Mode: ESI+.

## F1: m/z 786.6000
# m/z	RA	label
75.010	5
77.106	6
86.096	10	C5H12N+
121.002	5
125.096	6	C8H13O+
133.845	7
184.074	100	C5H15NO4P+
261.217	7
278.247	29	C18H32NO+
437.252	6
468.886	7
624.557	14	C38H74NO5+
786.605	41	C44H85NO8P+ precursor
What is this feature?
Level 3: PC 36:2 | C44H84NO8P | [M+H]+. Retention time: 428 s.

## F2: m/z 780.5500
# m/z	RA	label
81.070	7	C6H9+
86.096	42	C5H12N+
95.086	8	C7H11+
126.014	5
146.982	100	C2H5NaO4P+
224.189	5
575.504	10	C37H67O4+
597.486	48
721.478	36	C39H71NaO8P+ loss of C3H9N
759.400	5
778.073	7
780.552	32	C42H80NNaO8P+ precursor
What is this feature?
C42H80NNaO8P+; most likely C42H80NO8P as [M+Na]+. No structure assigned. Class: Glycerophospholipids. Retention time: 433 s.

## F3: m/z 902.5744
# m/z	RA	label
81.070	25	C6H9+
91.054	4	C7H7+
93.070	6	C7H9+
95.085	18	C7H11+
109.101	6	C8H13+
123.117	4	C9H15+
188.092	9	C8H14NO4+
220.038	16	C7H11NO5P+
263.237	5	C18H31O+
268.059	4	C8H15NO7P+
599.504	100	C39H67O4+
Identity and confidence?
C47H85NO13P+; most likely C47H84NO13P as [M+H]+. No structure assigned. Class: Glycerophospholipids. Retention time: 464 s.
Ranked candidates for C47H84NO13P [M+H]+: CCCCCC=CCC=CCCCCCCCC(=O)OCC(COP(=O)(O)OCCNCC1(O)OCC(O)C(O)C1O)OC(=O)CCCCCCCC=CCC=CCCCCC (in silico), p=16% | not listed, p=84%

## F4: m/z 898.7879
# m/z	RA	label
79.054	11	C6H7+
81.070	69	C6H9+
83.086	23	C6H11+
93.070	21	C7H9+
95.086	56	C7H11+
107.086	20	C8H11+
109.101	28	C8H13+
121.101	9	C9H13+
123.117	23	C9H15+
135.117	10	C10H15+
263.237	8	C18H31O+
447.347	10	C28H47O4+
599.507	43
601.519	100	C39H69O4+
Best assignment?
Level 3: TG 54:5 | C57H100O6 | [M+NH4]+. Sum composition; the individual chains are not resolved. Retention time: 430 s.

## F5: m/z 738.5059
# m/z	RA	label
79.054	8	C6H7+
81.070	25	C6H9+
93.070	11	C7H9+
95.086	22	C7H11+
107.086	8	C8H11+
109.101	10	C8H13+
120.966	55
121.101	9	C9H13+
133.101	5	C10H13+
164.008	63	C2H8NNaO4P+
575.504	16	C37H67O4+
597.488	100
695.462	17	C37H69NaO8P+ loss of C2H5N
738.506	20	C39H74NNaO8P+ precursor
Annotation?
C39H74NNaO8P+; most likely C39H74NO8P as [M+Na]+. No structure assigned. Class: Glycerophospholipids. Retention time: 462 s.

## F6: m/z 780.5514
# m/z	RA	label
81.070	9	C6H9+
86.097	37	C5H12N+
95.086	10	C7H11+
109.101	5	C8H13+
146.982	100	C2H5NaO4P+
575.503	12
597.486	55
721.479	32	C39H71NaO8P+ loss of C3H9N
780.552	31	C42H80NNaO8P+ precursor
Annotation?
Ion formula C42H80NNaO8P+; adduct and structure open. Class: Glycerophospholipids. Retention time: 460 s.

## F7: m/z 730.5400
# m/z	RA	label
79.055	4	C6H7+
81.070	27	C6H9+
95.085	24	C7H11+
109.101	8	C8H13+
123.116	5	C9H15+
135.118	5	C10H15+
157.870	4
169.026	5	C4H10O5P+
187.904	4
601.518	100	C39H69O4+
728.670	5
Which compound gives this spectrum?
Ion formula C40H77NO8P+; adduct and structure open. Class: Glycerophospholipids. Retention time: 440 s.

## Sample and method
Organism: Zea mays
Acquired on: Q-Exactive
Preparation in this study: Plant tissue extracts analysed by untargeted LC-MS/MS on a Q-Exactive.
Sample: material: root; treatment: uninoculated control; time: time point T2
Title: Corn Time Laps II
Keywords: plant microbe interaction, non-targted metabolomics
